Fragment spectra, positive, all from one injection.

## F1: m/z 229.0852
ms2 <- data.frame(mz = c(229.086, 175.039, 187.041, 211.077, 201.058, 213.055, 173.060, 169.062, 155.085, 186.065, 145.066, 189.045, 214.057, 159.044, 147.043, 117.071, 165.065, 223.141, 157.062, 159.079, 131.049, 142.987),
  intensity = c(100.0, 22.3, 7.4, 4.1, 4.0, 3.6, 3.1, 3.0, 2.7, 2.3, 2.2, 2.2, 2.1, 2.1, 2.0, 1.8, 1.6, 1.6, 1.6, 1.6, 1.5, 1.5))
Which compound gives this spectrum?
Composition C14H13O3+; not identified further. RT = 10.5 min.
Candidates, with the chance of each: 0.11 Seselin, CC1(C)C=Cc2c(ccc3ccc(=O)oc23)O1 as [M+H]+ | 0.06 Marmesin, CC(C)(O)C1Cc2cc3ccc(=O)oc3cc2O1 as [M+H-H2O]+ | 0.03 angenomalin, C=C(C)C1Cc2c(ccc3ccc(=O)oc23)O1 as [M+H]+ | 0.80 other
Peak assignments: 229.086 C14H13O3+ (precursor) | 213.055 C13H9O3+ (loss of CH4) | 175.039 C10H7O3+ (loss of C4H6) | 173.060 C11H9O2+ (loss of C3H4O) | 159.079 C11H11O+ (loss of C3H2O2) | 159.044 C10H7O2+ (loss of C4H6O) | 155.085 C12H11+ (loss of C2H2O3) | 147.043 C9H7O2+ (loss of C5H6O) | 145.066 C10H9O+ (loss of C4H4O2) | 131.049 C9H7O+ (loss of C5H6O2) | 117.071 C9H9+

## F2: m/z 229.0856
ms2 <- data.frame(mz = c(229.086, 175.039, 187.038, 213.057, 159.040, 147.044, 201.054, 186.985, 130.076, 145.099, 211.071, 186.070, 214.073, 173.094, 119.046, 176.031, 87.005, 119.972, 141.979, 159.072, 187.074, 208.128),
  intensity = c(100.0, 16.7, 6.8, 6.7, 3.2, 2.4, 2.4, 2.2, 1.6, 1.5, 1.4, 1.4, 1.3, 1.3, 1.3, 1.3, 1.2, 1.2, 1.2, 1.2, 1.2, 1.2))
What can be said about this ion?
Composition C14H13O3+; not identified further. Likely class: Coumarins and derivatives. RT = 11.0 min.
Candidates, with the chance of each: 0.07 Marmesin, CC(C)(O)C1Cc2cc3ccc(=O)oc3cc2O1 as [M+H-H2O]+ | 0.05 Aegelinol, CC1(C)Oc2cc3oc(=O)ccc3cc2CC1O as [M+H-H2O]+ | 0.04 2-prop-1-en-2-yl-2,3-dihydrofuro[2,3-g]chromen-6-one, C=C(C)C1Cc2cc3oc(=O)ccc3cc2O1 as [M+H]+ | 0.84 other
Peak assignments: 229.086 C14H13O3+ (precursor) | 201.054 C12H9O3+ (loss of C2H4) | 187.074 C12H11O2+ (loss of C2H2O) | 187.038 C11H7O3+ (loss of C3H6) | 175.039 C10H7O3+ (loss of C4H6) | 147.044 C9H7O2+ (loss of C5H6O)

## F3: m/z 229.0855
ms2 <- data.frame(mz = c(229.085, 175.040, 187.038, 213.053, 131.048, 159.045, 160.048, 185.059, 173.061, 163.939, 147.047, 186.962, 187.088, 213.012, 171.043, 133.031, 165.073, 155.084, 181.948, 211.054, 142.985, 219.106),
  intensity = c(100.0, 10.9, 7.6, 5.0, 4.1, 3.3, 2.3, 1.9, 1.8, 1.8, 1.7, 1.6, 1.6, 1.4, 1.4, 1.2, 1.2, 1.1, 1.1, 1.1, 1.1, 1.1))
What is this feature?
Composition C14H13O3+; not identified further. Likely class: Coumarins and derivatives. RT = 10.5 min.
Peak assignments: 229.085 C14H13O3+ (precursor) | 213.053 C13H9O3+ (loss of CH4) | 187.038 C11H7O3+ (loss of C3H6) | 185.059 C12H9O2+ (loss of C2H4O) | 175.040 C10H7O3+ (loss of C4H6) | 171.043 C11H7O2+ (loss of C3H6O) | 159.045 C10H7O2+ (loss of C4H6O) | 155.084 C12H11+ (loss of C2H2O3)

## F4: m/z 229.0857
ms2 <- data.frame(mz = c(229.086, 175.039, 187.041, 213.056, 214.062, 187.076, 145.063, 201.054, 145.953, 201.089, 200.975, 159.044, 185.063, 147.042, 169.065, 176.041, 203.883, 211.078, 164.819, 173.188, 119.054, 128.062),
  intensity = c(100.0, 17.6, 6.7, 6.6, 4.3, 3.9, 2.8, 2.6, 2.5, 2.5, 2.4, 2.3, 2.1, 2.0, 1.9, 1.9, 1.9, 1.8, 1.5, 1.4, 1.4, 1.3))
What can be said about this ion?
Likely formula C14H12O3 ([M+H]+, ion C14H13O3+). RT = 11.0 min.
Candidates for C14H12O3 [M+H]+, with the chance of each: 0.19 Seselin, CC1(C)C=Cc2c(ccc3ccc(=O)oc23)O1 | 0.11 Xanthyletin, CC1(C)C=Cc2cc3ccc(=O)oc3cc2O1 | 0.70 other
Peak assignments: 229.086 C14H13O3+ (precursor) | 213.056 C13H9O3+ (loss of CH4) | 201.089 C13H13O2+ (loss of CO) | 201.054 C12H9O3+ (loss of C2H4) | 187.076 C12H11O2+ (loss of C2H2O) | 175.039 C10H7O3+ (loss of C4H6) | 169.065 C12H9O+ (loss of C2H4O2) | 159.044 C10H7O2+ (loss of C4H6O) | 145.063 C10H9O+ (loss of C4H4O2)

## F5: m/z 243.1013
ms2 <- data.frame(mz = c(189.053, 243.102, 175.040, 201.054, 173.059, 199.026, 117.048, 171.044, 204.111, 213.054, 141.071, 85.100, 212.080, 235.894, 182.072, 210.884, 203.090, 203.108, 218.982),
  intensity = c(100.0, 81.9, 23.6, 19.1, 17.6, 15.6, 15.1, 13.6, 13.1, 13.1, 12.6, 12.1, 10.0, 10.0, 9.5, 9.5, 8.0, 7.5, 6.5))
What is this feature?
Composition C15H15O3+; not identified further. Likely class: Coumarins and derivatives. RT = 11.1 min.
Peak assignments: 243.102 C15H15O3+ (precursor) | 213.054 C13H9O3+ (loss of C2H6) | 201.054 C12H9O3+ (loss of C3H6) | 189.053 C11H9O3+ (loss of C4H6) | 175.040 C10H7O3+ (loss of C5H8) | 173.059 C11H9O2+ (loss of C4H6O) | 171.044 C11H7O2+ (loss of C4H8O)

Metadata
Organism or sample type: Citrus sinensis
MS platform: maXis 4G
Preparation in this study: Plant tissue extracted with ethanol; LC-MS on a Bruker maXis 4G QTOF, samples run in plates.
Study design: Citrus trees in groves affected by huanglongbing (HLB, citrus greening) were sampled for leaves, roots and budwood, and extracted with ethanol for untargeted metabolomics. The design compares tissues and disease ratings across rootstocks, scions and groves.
Hlb disease rating: 3.5
Material: Roots
Strain: Parson Brown
Genotype: rootstock: Sour Orange
Health: Sick
Study: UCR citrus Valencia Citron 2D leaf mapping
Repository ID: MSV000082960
